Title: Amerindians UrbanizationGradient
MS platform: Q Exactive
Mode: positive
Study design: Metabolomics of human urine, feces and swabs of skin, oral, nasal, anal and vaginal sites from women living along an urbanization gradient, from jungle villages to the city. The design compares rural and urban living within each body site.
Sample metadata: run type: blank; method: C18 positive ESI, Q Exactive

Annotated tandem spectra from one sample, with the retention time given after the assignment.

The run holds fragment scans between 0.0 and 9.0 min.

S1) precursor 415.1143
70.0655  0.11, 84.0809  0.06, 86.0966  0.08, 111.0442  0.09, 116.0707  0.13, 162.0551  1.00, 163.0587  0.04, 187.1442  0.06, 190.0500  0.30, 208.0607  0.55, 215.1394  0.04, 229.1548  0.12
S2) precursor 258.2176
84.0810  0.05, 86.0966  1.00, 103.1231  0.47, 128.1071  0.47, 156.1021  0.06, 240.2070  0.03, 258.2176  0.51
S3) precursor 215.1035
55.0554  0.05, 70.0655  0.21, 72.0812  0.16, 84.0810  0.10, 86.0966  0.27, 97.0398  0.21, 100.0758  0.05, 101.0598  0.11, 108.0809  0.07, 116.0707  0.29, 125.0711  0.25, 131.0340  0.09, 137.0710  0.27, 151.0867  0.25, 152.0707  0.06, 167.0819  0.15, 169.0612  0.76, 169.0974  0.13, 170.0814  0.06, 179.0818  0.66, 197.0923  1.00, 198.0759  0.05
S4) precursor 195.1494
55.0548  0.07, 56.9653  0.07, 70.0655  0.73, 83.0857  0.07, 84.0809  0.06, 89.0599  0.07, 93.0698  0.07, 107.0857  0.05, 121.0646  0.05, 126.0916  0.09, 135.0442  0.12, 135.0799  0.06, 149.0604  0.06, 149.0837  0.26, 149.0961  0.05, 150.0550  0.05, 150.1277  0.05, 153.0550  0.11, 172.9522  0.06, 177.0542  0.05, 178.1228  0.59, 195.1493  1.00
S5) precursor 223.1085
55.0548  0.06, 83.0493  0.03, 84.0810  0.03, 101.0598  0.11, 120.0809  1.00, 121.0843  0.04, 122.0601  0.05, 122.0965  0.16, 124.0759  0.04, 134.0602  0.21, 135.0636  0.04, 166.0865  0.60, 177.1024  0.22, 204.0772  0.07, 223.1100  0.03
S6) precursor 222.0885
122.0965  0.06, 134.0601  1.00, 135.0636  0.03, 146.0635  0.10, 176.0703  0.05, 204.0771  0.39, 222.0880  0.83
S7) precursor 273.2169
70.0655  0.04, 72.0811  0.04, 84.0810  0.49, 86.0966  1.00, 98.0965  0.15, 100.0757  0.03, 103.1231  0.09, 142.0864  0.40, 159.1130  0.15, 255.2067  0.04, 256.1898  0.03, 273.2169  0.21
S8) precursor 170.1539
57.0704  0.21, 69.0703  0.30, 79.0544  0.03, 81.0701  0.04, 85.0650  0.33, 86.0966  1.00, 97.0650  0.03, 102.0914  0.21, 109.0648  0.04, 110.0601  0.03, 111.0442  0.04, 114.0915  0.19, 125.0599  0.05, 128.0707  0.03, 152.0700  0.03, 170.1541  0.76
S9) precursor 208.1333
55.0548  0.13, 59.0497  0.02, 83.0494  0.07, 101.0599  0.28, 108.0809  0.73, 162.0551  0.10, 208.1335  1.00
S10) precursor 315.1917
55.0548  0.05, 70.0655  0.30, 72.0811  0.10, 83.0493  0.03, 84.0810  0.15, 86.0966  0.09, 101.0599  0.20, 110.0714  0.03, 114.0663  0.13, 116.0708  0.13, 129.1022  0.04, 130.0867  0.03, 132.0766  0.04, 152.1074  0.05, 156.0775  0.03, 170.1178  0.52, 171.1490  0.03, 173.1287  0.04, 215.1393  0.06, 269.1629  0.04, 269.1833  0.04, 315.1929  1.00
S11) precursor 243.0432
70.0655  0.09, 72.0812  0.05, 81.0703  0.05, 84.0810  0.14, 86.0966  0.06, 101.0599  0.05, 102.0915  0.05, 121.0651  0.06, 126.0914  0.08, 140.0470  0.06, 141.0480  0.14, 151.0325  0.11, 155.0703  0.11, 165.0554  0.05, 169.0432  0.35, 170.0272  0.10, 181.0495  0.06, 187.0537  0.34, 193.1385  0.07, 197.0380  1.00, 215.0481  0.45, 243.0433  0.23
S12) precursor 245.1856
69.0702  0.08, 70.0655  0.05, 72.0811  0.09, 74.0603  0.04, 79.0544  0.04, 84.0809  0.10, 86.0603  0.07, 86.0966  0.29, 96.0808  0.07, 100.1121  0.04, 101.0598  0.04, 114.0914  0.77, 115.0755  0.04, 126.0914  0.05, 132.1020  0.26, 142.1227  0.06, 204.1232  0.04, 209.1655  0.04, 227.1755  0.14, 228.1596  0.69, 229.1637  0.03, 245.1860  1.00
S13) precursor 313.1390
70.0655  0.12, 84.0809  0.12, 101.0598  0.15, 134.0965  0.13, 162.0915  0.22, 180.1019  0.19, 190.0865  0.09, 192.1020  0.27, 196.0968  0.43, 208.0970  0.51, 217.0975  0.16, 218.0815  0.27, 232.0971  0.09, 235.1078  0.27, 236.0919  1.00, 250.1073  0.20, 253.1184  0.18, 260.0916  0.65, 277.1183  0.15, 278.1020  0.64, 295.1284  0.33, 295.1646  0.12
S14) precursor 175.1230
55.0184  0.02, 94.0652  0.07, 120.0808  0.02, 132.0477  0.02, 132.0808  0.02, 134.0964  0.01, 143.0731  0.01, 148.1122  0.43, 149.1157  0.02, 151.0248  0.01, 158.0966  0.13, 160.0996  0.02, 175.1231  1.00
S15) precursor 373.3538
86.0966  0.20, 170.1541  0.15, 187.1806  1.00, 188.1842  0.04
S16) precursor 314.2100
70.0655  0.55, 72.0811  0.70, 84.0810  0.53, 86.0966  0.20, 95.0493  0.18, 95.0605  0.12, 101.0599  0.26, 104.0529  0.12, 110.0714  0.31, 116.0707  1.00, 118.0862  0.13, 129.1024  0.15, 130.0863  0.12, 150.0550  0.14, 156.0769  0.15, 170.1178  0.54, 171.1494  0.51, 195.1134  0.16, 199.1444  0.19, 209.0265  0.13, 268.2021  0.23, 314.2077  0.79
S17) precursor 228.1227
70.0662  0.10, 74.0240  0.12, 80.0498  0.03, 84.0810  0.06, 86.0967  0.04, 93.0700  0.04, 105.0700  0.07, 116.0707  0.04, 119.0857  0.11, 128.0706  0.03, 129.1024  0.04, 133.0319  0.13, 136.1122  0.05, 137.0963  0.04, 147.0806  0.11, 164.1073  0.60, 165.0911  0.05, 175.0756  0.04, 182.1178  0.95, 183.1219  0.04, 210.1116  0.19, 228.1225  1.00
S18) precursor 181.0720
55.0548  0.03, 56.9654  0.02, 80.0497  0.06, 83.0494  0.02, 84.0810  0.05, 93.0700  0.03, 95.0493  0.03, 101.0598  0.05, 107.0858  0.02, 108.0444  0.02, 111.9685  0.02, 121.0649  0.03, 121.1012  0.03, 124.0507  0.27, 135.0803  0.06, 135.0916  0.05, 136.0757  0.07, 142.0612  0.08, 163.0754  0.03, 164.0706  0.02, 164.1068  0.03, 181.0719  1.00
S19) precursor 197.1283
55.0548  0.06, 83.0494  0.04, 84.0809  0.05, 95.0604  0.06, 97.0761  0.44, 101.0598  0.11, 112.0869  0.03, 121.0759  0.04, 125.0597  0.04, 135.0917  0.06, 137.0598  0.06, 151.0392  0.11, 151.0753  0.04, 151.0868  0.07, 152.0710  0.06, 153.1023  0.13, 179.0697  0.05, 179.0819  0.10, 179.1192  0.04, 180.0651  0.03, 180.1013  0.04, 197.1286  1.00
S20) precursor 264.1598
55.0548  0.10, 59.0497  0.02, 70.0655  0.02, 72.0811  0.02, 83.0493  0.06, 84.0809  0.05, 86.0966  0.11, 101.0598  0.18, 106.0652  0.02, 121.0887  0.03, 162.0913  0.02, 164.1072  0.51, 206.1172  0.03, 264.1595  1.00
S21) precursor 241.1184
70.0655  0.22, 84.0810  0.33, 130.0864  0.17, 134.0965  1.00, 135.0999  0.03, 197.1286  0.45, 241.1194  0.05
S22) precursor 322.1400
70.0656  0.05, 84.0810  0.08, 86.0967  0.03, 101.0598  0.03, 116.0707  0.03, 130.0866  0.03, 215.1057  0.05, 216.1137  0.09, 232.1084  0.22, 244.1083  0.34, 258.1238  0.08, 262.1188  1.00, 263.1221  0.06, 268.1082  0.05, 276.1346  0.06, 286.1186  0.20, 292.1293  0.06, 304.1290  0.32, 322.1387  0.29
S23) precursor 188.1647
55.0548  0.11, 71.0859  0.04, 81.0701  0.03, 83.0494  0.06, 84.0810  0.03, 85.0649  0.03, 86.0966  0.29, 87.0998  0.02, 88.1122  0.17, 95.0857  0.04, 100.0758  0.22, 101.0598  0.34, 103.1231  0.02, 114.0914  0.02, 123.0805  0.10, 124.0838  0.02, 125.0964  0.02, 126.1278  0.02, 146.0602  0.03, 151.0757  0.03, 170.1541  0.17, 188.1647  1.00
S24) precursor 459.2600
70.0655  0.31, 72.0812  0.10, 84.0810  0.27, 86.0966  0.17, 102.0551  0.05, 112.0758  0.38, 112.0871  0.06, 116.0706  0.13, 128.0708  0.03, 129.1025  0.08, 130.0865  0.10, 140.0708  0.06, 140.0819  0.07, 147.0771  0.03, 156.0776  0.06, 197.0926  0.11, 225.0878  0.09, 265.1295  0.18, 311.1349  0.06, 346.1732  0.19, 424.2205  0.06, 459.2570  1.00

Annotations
S1 (415.1143): Composition C20H19N2O8+; not identified further. Estimated probability 0.98. Eluted at 0.8 min.
Fragment ions: 208.0607 C10H10NO4+ | 190.0500 C10H8NO3+ | 162.0551 C9H8NO2+ | 116.0707 C5H10NO2+ | 111.0442 C6H7O2+ | 84.0809 C5H10N+ | 70.0655 C4H8N+
S2 (258.2176): Likely formula C13H27N3O2 ([M+H]+, ion C13H28N3O2+). Class: Carboxylic acids and derivatives. Eluted at 1.3 min.
Candidates for C13H27N3O2 [M+H]+, with the chance of each: CC(=O)NC(CC(C)C)C(=O)NCCCCCN (in silico), p=10% | CCC(C)C(NC(C)=O)C(=O)NCCCCCN (in silico), p=8% | none of these, p=82%
Fragment ions: 258.2176 precursor | 156.1021 C8H14NO2+ | 128.1071 C7H14NO+ | 103.1231 C5H15N2+ | 86.0966 C5H12N+ | 84.0810 C5H10N+
S3 (215.1035): Likely formula C9H14N2O4 ([M+H]+, ion C9H15N2O4+). Eluted at 0.7 min.
Candidates for C9H14N2O4 [M+H]+, with the chance of each: O=C(O)CCCC1OCC2NC(=O)NC21 (in silico), p=9% | O=C1NC(O)C=CN1C1CCC(CO)O1, p=4% | O=C(O)CCC1(C2CC2)NC(O)NC1=O, p=3% | none of these, p=84%
Fragment ions: 198.0759 C9H12NO4+ | 197.0923 C9H13N2O3+ | 179.0818 C9H11N2O2+ | 170.0814 C8H12NO3+ | 169.0974 C8H13N2O2+ | 169.0612 C7H9N2O3+ | 167.0819 C8H11N2O2+ | 152.0707 C8H10NO2+ | 151.0867 C8H11N2O+ | 137.0710 C7H9N2O+ | 131.0340 C5H7O4+ | 125.0711 C6H9N2O+ | 116.0707 C5H10NO2+ | 108.0809 C7H10N+ | 101.0598 C5H9O2+ | 100.0758 C5H10NO+ | 97.0398 C4H5N2O+ | 86.0966 C5H12N+ | 84.0810 C5H10N+ | 72.0812 C4H10N+ | 70.0655 C4H8N+
S4 (195.1494): Ion formula probably C11H19N2O+. Eluted at 1.2 min.
Fragment ions: 195.1493 precursor | 178.1228 C11H16NO+ | 150.1277 C10H16N+ | 149.0961 C10H13O+ | 149.0837 C9H11NO+• | 135.0799 C9H11O+ | 126.0916 C7H12NO+ | 121.0646 C8H9O+ | 107.0857 C8H11+ | 93.0698 C7H9+ | 84.0809 C5H10N+ | 83.0857 C6H11+ | 70.0655 C4H8N+ | 55.0548 C4H7+
S5 (223.1085): Formula C11H14N2O3, ion [M+H]+. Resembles Glycyl-L-phenylalanine (NCC(=O)NC(Cc1ccccc1)C(=O)O) but not peak for peak; possibly an isomer. Class: Carboxylic acids and derivatives. Eluted at 1.0 min.
Fragment ions: 223.1100 precursor | 177.1024 C10H13N2O+ | 166.0865 C9H12NO2+ | 134.0602 C8H8NO+ | 122.0965 C8H12N+ | 120.0809 C8H10N+ | 101.0598 C5H9O2+ | 84.0810 C5H10N+ | 55.0548 C4H7+
S6 (222.0885): Composition C10H12N3O3+; not identified further. Estimated probability 0.94. Eluted at 0.8 min.
Candidates for C10H11N3O3 [M+H]+, with the chance of each: phorbatopsin B, NC1=NC(=O)C(C(O)c2ccc(O)cc2)N1, p=17% | CN1C(=Cc2ccc(CO)o2)C(=O)N=C1N (in silico), p=3% | none of these, p=80%
Fragment ions: 222.0880 precursor | 204.0771 C10H10N3O2+ | 134.0601 C8H8NO+ | 122.0965 C8H12N+
S7 (273.2169): Likely formula C14H28N2O3 ([M+H]+, ion C14H29N2O3+). Estimated probability 0.89. Eluted at 1.3 min.
Fragment ions: 273.2169 precursor | 255.2067 C14H27N2O2+ | 159.1130 C7H15N2O2+ | 142.0864 C7H12NO2+ | 103.1231 C5H15N2+ | 98.0965 C6H12N+ | 86.0966 C5H12N+ | 84.0810 C5H10N+
S8 (170.1539): Composition C10H20NO+; not identified further. Eluted at 1.1 min.
Candidates for C10H21NO2 [M+H-H2O]+, with the chance of each: N-(4-hydroxypentyl)pentanamide, CCCCC(=O)NCCCC(C)O, p=17% | N-(3-hydroxypentyl)pentanamide, CCCCC(=O)NCCC(O)CC, p=4% | none of these, p=79%
Fragment ions: 170.1541 precursor | 114.0915 C6H12NO+ | 102.0914 C5H12NO+ | 86.0966 C5H12N+ | 85.0650 C5H9O+ | 69.0703 C5H9+ | 57.0704 C4H9+
S9 (208.1333): Composition C12H18NO2+; not identified further. Estimated probability 1.00. Eluted at 0.6 min.
Fragment ions: 208.1335 precursor | 108.0809 C7H10N+ | 101.0599 C5H9O2+ | 83.0494 C5H7O+ | 55.0548 C4H7+
S10 (315.1917): Likely formula C15H26N2O5 ([M+H]+, ion C15H27N2O5+). Class: Carboxylic acids and derivatives. Estimated probability 0.95. Eluted at 1.3 min.
Fragment ions: 315.1929 precursor | 215.1393 C10H19N2O3+ | 173.1287 C8H17N2O2+ | 171.1490 C9H19N2O+ | 170.1178 C9H16NO2+ | 152.1074 C9H14NO+ | 130.0867 C6H12NO2+ | 129.1022 C6H13N2O+ | 116.0708 C5H10NO2+ | 101.0599 C5H9O2+ | 86.0966 C5H12N+ | 84.0810 C5H10N+ | 83.0493 C5H7O+ | 72.0811 C4H10N+ | 70.0655 C4H8N+ | 55.0548 C4H7+
S11 (243.0432): Ion formula probably C9H11N2O4S+. Eluted at 1.2 min.
Fragment ions: 243.0433 precursor | 215.0481 C8H11N2O3S+ | 197.0380 C8H9N2O2S+ | 187.0537 C7H11N2O2S+ | 181.0495 C9H9O4+ | 170.0272 C7H8NO2S+ | 169.0432 C7H9N2OS+ | 165.0554 C9H9O3+ | 155.0703 C8H11O3+ | 151.0325 C7H7N2S+ | 141.0480 C6H9N2S+ | 121.0651 C8H9O+ | 101.0599 C5H9O2+ | 81.0703 C6H9+ | 70.0655 C4H8N+
S12 (245.1856): Likely formula C12H24N2O3 ([M+H]+, ion C12H25N2O3+). Class: Carboxylic acids and derivatives. Estimated probability 0.92. Eluted at 0.8 min.
Candidates for C12H24N2O3 [M+H]+, with the chance of each: 2-(6-aminohexanoylamino)-4-methylpentanoic acid, CC(C)CC(NC(=O)CCCCCN)C(=O)O, p=21% | 2-(6-aminohexanoylamino)-3-methylpentanoic acid, CCC(C)C(NC(=O)CCCCCN)C(=O)O, p=8% | N-(6-aminohexanoyl)-6-aminohexanoic acid, NCCCCCC(=O)NCCCCCC(=O)O, p=7% | none of these, p=64%
Fragment ions: 245.1860 precursor | 228.1596 C12H22NO3+ | 227.1755 C12H23N2O2+ | 209.1655 C12H21N2O+ | 142.1227 C8H16NO+ | 132.1020 C6H14NO2+ | 126.0914 C7H12NO+ | 115.0755 C6H11O2+ | 114.0914 C6H12NO+ | 101.0598 C5H9O2+ | 100.1121 C6H14N+ | 96.0808 C6H10N+ | 86.0966 C5H12N+ | 86.0603 C4H8NO+ | 84.0809 C5H10N+ | 79.0544 C6H7+ | 74.0603 C3H8NO+ | 72.0811 C4H10N+ | 70.0655 C4H8N+ | 69.0702 C5H9+
S13 (313.1390): Likely formula C14H20N2O6 ([M+H]+, ion C14H21N2O6+). Eluted at 1.6 min.
Fragment ions: 295.1284 C14H19N2O5+ | 278.1020 C14H16NO5+ | 277.1183 C14H17N2O4+ | 260.0916 C14H14NO4+ | 253.1184 C12H17N2O4+ | 250.1073 C13H16NO4+ | 236.0919 C12H14NO4+ | 235.1078 C12H15N2O3+ | 232.0971 C13H14NO3+ | 218.0815 C12H12NO3+ | 217.0975 C12H13N2O2+ | 208.0970 C11H14NO3+ | 196.0968 C10H14NO3+ | 192.1020 C11H14NO2+ | 190.0865 C11H12NO2+ | 180.1019 C10H14NO2+ | 162.0915 C10H12NO+ | 134.0965 C9H12N+ | 101.0598 C5H9O2+ | 84.0809 C5H10N+ | 70.0655 C4H8N+
S14 (175.1230): Composition C11H15N2+; not identified further. Possibly formed in the source. Eluted at 0.8 min.
Fragment ions: 175.1231 precursor | 158.0966 C11H12N+ | 148.1122 C10H14N+ | 120.0808 C8H10N+ | 94.0652 C6H8N+
S15 (373.3538): Composition C20H45N4O2+; not identified further. Estimated probability 0.99. Eluted at 1.0 min.
Fragment ions: 187.1806 C10H23N2O+ | 170.1541 C10H20NO+ | 86.0966 C5H12N+
S16 (314.2100): Likely formula C15H27N3O4 ([M+H]+, ion C15H28N3O4+). Eluted at 1.1 min.
Candidates for C15H27N3O4 [M+H]+, with the chance of each: Val-Val-Pro, CC(C)C(N)C(=O)NC(C(=O)N1CCCC1C(=O)O)C(C)C, p=38% | none of these, p=62%
Fragment ions: 314.2077 precursor | 268.2021 C14H26N3O2+ | 199.1444 C10H19N2O2+ | 195.1134 C10H15N2O2+ | 171.1494 C9H19N2O+ | 170.1178 C9H16NO2+ | 156.0769 C6H10N3O2+ | 150.0550 C8H8NO2+ | 130.0863 C6H12NO2+ | 129.1024 C6H13N2O+ | 118.0862 C5H12NO2+ | 116.0707 C5H10NO2+ | 110.0714 C5H8N3+ | 101.0599 C5H9O2+ | 95.0605 C5H7N2+ | 95.0493 C6H7O+ | 86.0966 C5H12N+ | 84.0810 C5H10N+ | 72.0811 C4H10N+ | 70.0655 C4H8N+
S17 (228.1227): Likely formula C11H17NO4 ([M+H]+, ion C11H18NO4+). Class: Carboxylic acids and derivatives. Estimated probability 0.95. Eluted at 0.6 min.
Fragment ions: 228.1225 precursor | 210.1116 C11H16NO3+ | 182.1178 C10H16NO2+ | 175.0756 C11H11O2+ | 165.0911 C10H13O2+ | 164.1073 C10H14NO+ | 147.0806 C10H11O+ | 136.1122 C9H14N+ | 119.0857 C9H11+ | 116.0707 C5H10NO2+ | 105.0700 C8H9+ | 93.0700 C7H9+ | 84.0810 C5H10N+ | 74.0240 C2H4NO2+ | 70.0662 C4H8N+
S18 (181.0720): Likely formula C7H8N4O2 ([M+H]+, ion C7H9N4O2+). Estimated probability 0.97. Eluted at 1.1 min.
Candidates for C7H8N4O2 [M+H]+, with the chance of each: Theophylline, Cn1c(=O)c2[nH]cnc2n(C)c1=O, p=50% | Cn1c2ncnc-2c(O)n(C)c1=O, p=13% | none of these, p=37%
Fragment ions: 181.0719 precursor | 142.0612 C5H8N3O2+ | 124.0507 C5H6N3O+ | 108.0444 C6H6NO+ | 83.0494 C5H7O+ | 80.0497 C5H6N+ | 55.0548 C4H7+
S19 (197.1283): Likely formula C10H16N2O2 ([M+H]+, ion C10H17N2O2+). Eluted at 0.8 min.
Fragment ions: 197.1286 precursor | 180.1013 C10H14NO2+ | 179.1192 C10H15N2O+ | 153.1023 C8H13N2O+ | 152.0710 C8H10NO2+ | 151.0868 C8H11N2O+ | 151.0753 C9H11O2+ | 137.0598 C8H9O2+ | 135.0917 C8H11N2+ | 125.0597 C7H9O2+ | 121.0759 C7H9N2+ | 101.0598 C5H9O2+ | 97.0761 C5H9N2+ | 95.0604 C5H7N2+ | 84.0809 C5H10N+ | 83.0494 C5H7O+ | 55.0548 C4H7+
S20 (264.1598): Composition C15H22NO3+; not identified further. Eluted at 1.2 min.
Fragment ions: 264.1595 precursor | 206.1172 C12H16NO2+ | 164.1072 C10H14NO+ | 162.0913 C10H12NO+ | 101.0598 C5H9O2+ | 86.0966 C5H12N+ | 84.0809 C5H10N+ | 83.0493 C5H7O+ | 72.0811 C4H10N+ | 70.0655 C4H8N+ | 55.0548 C4H7+
S21 (241.1184): Likely formula C11H16N2O4 ([M+H]+, ion C11H17N2O4+). Class: Carboxylic acids and derivatives. Eluted at 1.6 min.
Candidates for C11H16N2O4 [M+H]+, with the chance of each: NC(CCCCn1cccc1C(=O)O)C(=O)O (in silico), p=12% | none of these, p=88%
Fragment ions: 241.1194 precursor | 197.1286 C10H17N2O2+ | 134.0965 C9H12N+ | 130.0864 C6H12NO2+ | 84.0810 C5H10N+ | 70.0655 C4H8N+
S22 (322.1400): Likely formula C15H19N3O5 ([M+H]+, ion C15H20N3O5+). Eluted at 0.7 min.
Fragment ions: 322.1387 precursor | 304.1290 C15H18N3O4+ | 292.1293 C14H18N3O4+ | 286.1186 C15H16N3O3+ | 276.1346 C14H18N3O3+ | 268.1082 C15H14N3O2+ | 262.1188 C13H16N3O3+ | 258.1238 C14H16N3O2+ | 244.1083 C13H14N3O2+ | 232.1084 C12H14N3O2+ | 216.1137 C12H14N3O+ | 84.0810 C5H10N+ | 70.0656 C4H8N+
S23 (188.1647): Likely formula C10H21NO2 ([M+H]+, ion C10H22NO2+). Estimated probability 0.93. Eluted at 1.5 min.
Fragment ions: 188.1647 precursor | 170.1541 C10H20NO+ | 126.1278 C8H16N+ | 125.0964 C8H13O+ | 114.0914 C6H12NO+ | 101.0598 C5H9O2+ | 100.0758 C5H10NO+ | 95.0857 C7H11+ | 88.1122 C5H14N+ | 86.0966 C5H12N+ | 85.0649 C5H9O+ | 84.0810 C5H10N+ | 83.0494 C5H7O+ | 81.0701 C6H9+ | 71.0859 C5H11+ | 55.0548 C4H7+
S24 (459.2600): Likely formula C19H34N6O7 ([M+H]+, ion C19H35N6O7+). Eluted at 1.3 min.
Fragment ions: 459.2570 precursor | 424.2205 C19H30N5O6+ | 346.1732 C13H24N5O6+ | 311.1349 C13H19N4O5+ | 197.0926 C9H13N2O3+ | 156.0776 C6H10N3O2+ | 147.0771 C5H11N2O3+ | 140.0819 C6H10N3O+ | 140.0708 C7H10NO2+ | 130.0865 C6H12NO2+ | 129.1025 C6H13N2O+ | 128.0708 C6H10NO2+ | 116.0706 C5H10NO2+ | 112.0871 C5H10N3+ | 112.0758 C6H10NO+ | 102.0551 C4H8NO2+ | 86.0966 C5H12N+ | 84.0810 C5H10N+ | 72.0812 C4H10N+ | 70.0655 C4H8N+
